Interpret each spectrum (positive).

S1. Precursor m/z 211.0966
(81.034 3)
(95.049 22) <C6H7O+>
(107.049 20) <C7H7O+>
(123.081 2)
(147.080 2)
(151.076 100) <C9H11O2+ loss of C2H4O2>
(153.055 32) <C8H9O3+ loss of C3H6O>
(165.091 5) <C10H13O2+ loss of CH2O2>
(193.085 3)
(211.096 3) <precursor>
Ion formula C11H15O4+; adduct and structure open. Eluted at 198 s.

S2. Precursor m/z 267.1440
(89.060 21) <C4H9O2+>
(117.055 100) <C5H9O3+>
(133.086 19) <C6H13O3+>
(179.118 17)
(205.170 15)
(222.113 10)
(231.150 9)
(249.127 21)
(249.161 15)
(250.107 17)
Ion C11H23O7+, likely [M+H]+ of C11H22O7; structure open. Likely class: Carboxylic acids and derivatives. Eluted at 199 s.

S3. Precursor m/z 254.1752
(96.081 2) <C6H10N+>
(114.091 3) <C6H12NO+>
(152.107 1) <C9H14NO+>
(194.081 2)
(208.097 2)
(218.154 17) <C14H20NO+ loss of 2 H2O>
(236.092 4)
(236.129 3)
(236.165 14) <C14H22NO2+ loss of H2O>
(254.175 100) <precursor>
Ion C14H24NO3+, likely [M+H]+ of C14H23NO3; structure open. Eluted at 199 s.

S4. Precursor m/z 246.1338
(95.049 22) <C6H7O+>
(107.049 6) <C7H7O+>
(151.075 100) <C9H11O2+ loss of C2H9NO3>
(153.055 24) <C8H9O3+ loss of C3H11NO2>
(165.091 7) <C10H13O2+ loss of CH7NO3>
(169.086 1)
(183.102 2)
(193.086 5) <C11H13O3+ loss of 2 H2O + NH3>
(211.097 60) <C11H15O4+ loss of H2O + NH3>
(229.107 2)
Ion C11H20NO5+, likely [M+NH4]+ of C11H16O5; structure open. Eluted at 199 s.
Structure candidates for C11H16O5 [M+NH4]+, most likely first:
- 4,7,10-trioxoundecanoic acid, CC(=O)CCC(=O)CCC(=O)CCC(=O)O: 0.33
- something else: 0.67

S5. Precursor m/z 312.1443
(87.044 22) <C4H7O2+>
(101.060 37) <C5H9O2+>
(248.128 25) <C14H18NO3+ loss of CH2O2 + H2O>
(266.139 57) <C14H20NO4+ loss of CH2O2>
(276.124 21) <C15H18NO4+ loss of 2 H2O>
(277.109 22)
(294.098 36)
(294.134 47) <C15H20NO5+ loss of H2O>
(295.125 44)
(312.146 100) <precursor>
Ion C15H22NO6+, likely [M+H]+ of C15H21NO6; structure open. Eluted at 199 s.
Structure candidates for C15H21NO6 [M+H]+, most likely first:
- Domoic acid, CC(=CC=CC(C)C(=O)O)C1CNC(C(=O)O)C1CC(=O)O: 0.13
- something else: 0.87

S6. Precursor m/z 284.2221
(89.060 5)
(117.055 29) <C5H9O3+>
(133.086 6)
(170.093 3)
(238.108 3)
(266.103 4)
(266.150 7)
(266.232 3)
(267.147 7)
(284.222 100) <precursor>
Ion formula C16H30NO3+; adduct and structure open. This ion alone may not settle the call. Eluted at 200 s.

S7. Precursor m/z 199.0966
(93.070 71) <C7H9+>
(107.049 21) <C7H7O+ loss of C3H8O3>
(117.070 25) <C9H9+ loss of CH6O4>
(121.065 52) <C8H9O+ loss of C2H6O3>
(135.081 100) <C9H11O+ loss of CH2O2 + H2O>
(149.060 42) <C9H9O2+ loss of CH6O2>
(153.091 30) <C9H13O2+ loss of CH2O2>
(163.075 74) <C10H11O2+ loss of 2 H2O>
(181.086 24) <C10H13O3+ loss of H2O>
(199.097 61) <precursor>
Ion formula C10H15O4+; adduct and structure open. Eluted at 201 s.

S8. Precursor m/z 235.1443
(122.068 2)
(124.076 3)
(146.084 3)
(150.063 5)
(175.123 4) <C11H15N2+ loss of C2H4O2>
(188.095 3)
(200.100 3)
(203.118 100) <C12H15N2O+ loss of CH4O>
(217.134 17) <C13H17N2O+ loss of H2O>
(235.145 56) <precursor>
Ion C13H19N2O2+, likely [M+H]+ of C13H18N2O2; structure open. Eluted at 203 s.

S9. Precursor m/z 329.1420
(75.027 11) <C3H7S+>
(119.086 8) <C9H11+>
(133.101 18) <C10H13+>
(161.096 14) <C11H13O+>
(179.107 11) <C11H15O2+>
(209.100 9) <C12H17OS+>
(221.117 8) <C13H17O3+>
(269.121 38) <C14H21O3S+ loss of C2H4O2>
(311.128 11)
(329.143 100) <precursor>
The ion is best explained as C16H25O5S+. Eluted at 208 s.

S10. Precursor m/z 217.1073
(79.054 13) <C6H7+>
(85.029 30) <C4H5O2+>
(93.070 16) <C7H9+>
(107.049 14) <C7H7O+>
(121.065 63) <C8H9O+ loss of C2H8O4>
(139.075 10) <C8H11O2+ loss of C2H6O3>
(149.060 100) <C9H9O2+ loss of CH8O3>
(167.070 9) <C9H11O3+ loss of CH6O2>
(185.081 13) <C9H13O4+ loss of CH4O>
(200.100 21)
Ion formula C10H17O5+; adduct and structure open. Eluted at 208 s.

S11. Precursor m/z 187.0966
(81.070 18) <C6H9+>
(95.049 18) <C6H7O+ loss of C3H8O3>
(99.044 9) <C5H7O2+ loss of C4H8O2>
(109.065 50) <C7H9O+ loss of C2H6O3>
(111.044 4)
(127.075 18) <C7H11O2+ loss of C2H4O2>
(137.060 100) <C8H9O2+ loss of CH6O2>
(141.091 5) <C8H13O2+ loss of CH2O2>
(155.070 29) <C8H11O3+ loss of CH4O>
(169.086 3)
Ion C9H15O4+, likely [M+H]+ of C9H14O4; structure open. Eluted at 209 s.

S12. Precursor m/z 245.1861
(81.070 6) <C6H9+>
(86.097 100) <C5H12N+>
(93.070 5) <C7H9+>
(104.107 8) <C5H14NO+>
(109.101 17) <C8H13+>
(113.060 6) <C6H9O2+>
(132.102 6) <C6H14NO2+>
(167.071 8)
(181.086 7)
(227.118 13)
Ion C12H25N2O3+, likely [M+H]+ of C12H24N2O3; structure open. Likely class: Carboxylic acids and derivatives. Eluted at 209 s.

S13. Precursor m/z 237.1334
(75.044 9) <C3H7O2+>
(85.065 10) <C5H9O+>
(95.049 47) <C6H7O+>
(97.065 9) <C6H9O+>
(113.060 28) <C6H9O2+>
(119.070 34) <C5H11O3+>
(127.075 47) <C7H11O2+>
(141.055 22) <C7H9O3+ loss of C3H12O3>
(145.086 11) <C7H13O3+ loss of C3H8O3>
(155.070 100) <C8H11O3+ loss of C2H10O3>
Ion C10H21O6+, likely [M+H]+ of C10H20O6; structure open. Eluted at 211 s.

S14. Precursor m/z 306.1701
(96.081 15) <C6H10N+>
(205.086 3) <C12H13O3+>
(214.086 3)
(228.139 9) <C15H18NO+ loss of C2H6O3>
(256.133 14) <C16H18NO2+ loss of CH6O2>
(260.165 5) <C16H22NO2+ loss of CH2O2>
(271.118 3)
(274.144 23) <C16H20NO3+ loss of CH4O>
(288.160 17) <C17H22NO3+ loss of H2O>
(306.171 100) <precursor>
Ion C17H24NO4+, likely [M+H]+ of C17H23NO4; structure open. Eluted at 212 s.

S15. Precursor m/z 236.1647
(96.081 1) <C6H10N+>
(105.070 2) <C8H9+>
(114.091 4) <C6H12NO+>
(152.107 2) <C9H14NO+ loss of C5H8O>
(190.123 4) <C12H16NO+ loss of C2H6O>
(204.102 2)
(218.083 2)
(218.119 8)
(218.154 24) <C14H20NO+ loss of H2O>
(236.165 100) <precursor>
Ion formula C14H22NO2+; adduct and structure open. Eluted at 213 s.

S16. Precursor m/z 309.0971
(151.039 17) <C8H7O3+>
(193.050 31) <C10H9O4+>
(207.065 6) <C11H11O4+>
(235.060 91) <C12H11O5+ loss of C3H6O2>
(263.139 8)
(267.134 8)
(277.071 100) <C14H13O6+ loss of CH4O>
(291.134 9)
(292.119 5)
(309.101 5) <precursor>
Ion C15H17O7+, likely [M+H]+ of C15H16O7; structure open. Eluted at 213 s.

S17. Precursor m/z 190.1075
(79.054 6) <C6H7+>
(85.065 35) <C5H9O+>
(95.049 17) <C6H7O+ loss of C2H9NO3>
(113.060 38) <C6H9O2+ loss of C2H7NO2>
(123.044 100) <C7H7O2+ loss of CH9NO2>
(127.075 93) <C7H11O2+ loss of CH5NO2>
(141.055 27) <C7H9O3+ loss of CH7NO>
(155.070 63) <C8H11O3+ loss of H2O + NH3>
(159.065 45) <C7H11O4+ loss of CH5N>
(173.081 100) <C8H13O4+ loss of NH3>
Ion C8H16NO4+, likely [M+NH4]+ of C8H12O4; structure open. Eluted at 217 s.
Structure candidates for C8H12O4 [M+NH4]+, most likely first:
- methyl 5,5-dimethyl-2-oxooxolane-3-carboxylate, COC(=O)C1CC(C)(C)OC1=O: 0.13
- methyl (2R,3R)-2,3-dimethyl-5-oxooxolane-2-carboxylate, COC(=O)C1(C)OC(=O)CC1C: 0.03
- something else: 0.84

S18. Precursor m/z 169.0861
(81.070 16) <C6H9+ loss of C3H4O3>
(95.049 5) <C6H7O+ loss of C3H6O2>
(95.086 35) <C7H11+ loss of C2H2O3>
(99.081 4) <C6H11O+ loss of C3H2O2>
(105.070 4)
(109.065 22) <C7H9O+ loss of C2H4O2>
(123.081 38) <C8H11O+ loss of CH2O2>
(141.091 100) <C8H13O2+ loss of CO>
(151.076 13) <C9H11O2+ loss of H2O>
(169.086 11) <precursor>
Ion formula C9H13O3+; adduct and structure open. Eluted at 218 s.

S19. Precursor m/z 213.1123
(91.054 32) <C7H7+>
(95.049 29) <C6H7O+>
(99.044 100) <C5H7O2+>
(121.065 13) <C8H9O+ loss of C3H8O3>
(131.086 17) <C10H11+ loss of CH6O4>
(135.081 24) <C9H11O+ loss of C2H6O3>
(149.096 27) <C10H13O+ loss of CH2O2 + H2O>
(153.091 12) <C9H13O2+ loss of C2H4O2>
(177.091 47) <C11H13O2+ loss of 2 H2O>
(195.102 30) <C11H15O3+ loss of H2O>
Ion formula C11H17O4+; adduct and structure open. Eluted at 219 s.

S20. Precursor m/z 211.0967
(79.054 18) <C6H7+>
(105.070 16) <C8H9+>
(123.081 32) <C8H11O+ loss of C3H4O3>
(137.096 14) <C9H13O+ loss of C2H2O3>
(147.081 29) <C10H11O+ loss of CH2O2 + H2O>
(151.076 100) <C9H11O2+ loss of C2H4O2>
(165.091 56) <C10H13O2+ loss of CH2O2>
(169.086 76) <C9H13O3+ loss of C2H2O>
(193.085 43) <C11H13O3+ loss of H2O>
(211.096 29) <precursor>
Ion formula C11H15O4+; adduct and structure open. Eluted at 219 s.

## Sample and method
Source given for the study: Ocean Environmental Samples
Mass spectrometer: Q Exactive
Method: Q Exactive LC-MS
Title: 220420 PlumesBlooms EnvMetabOrbi
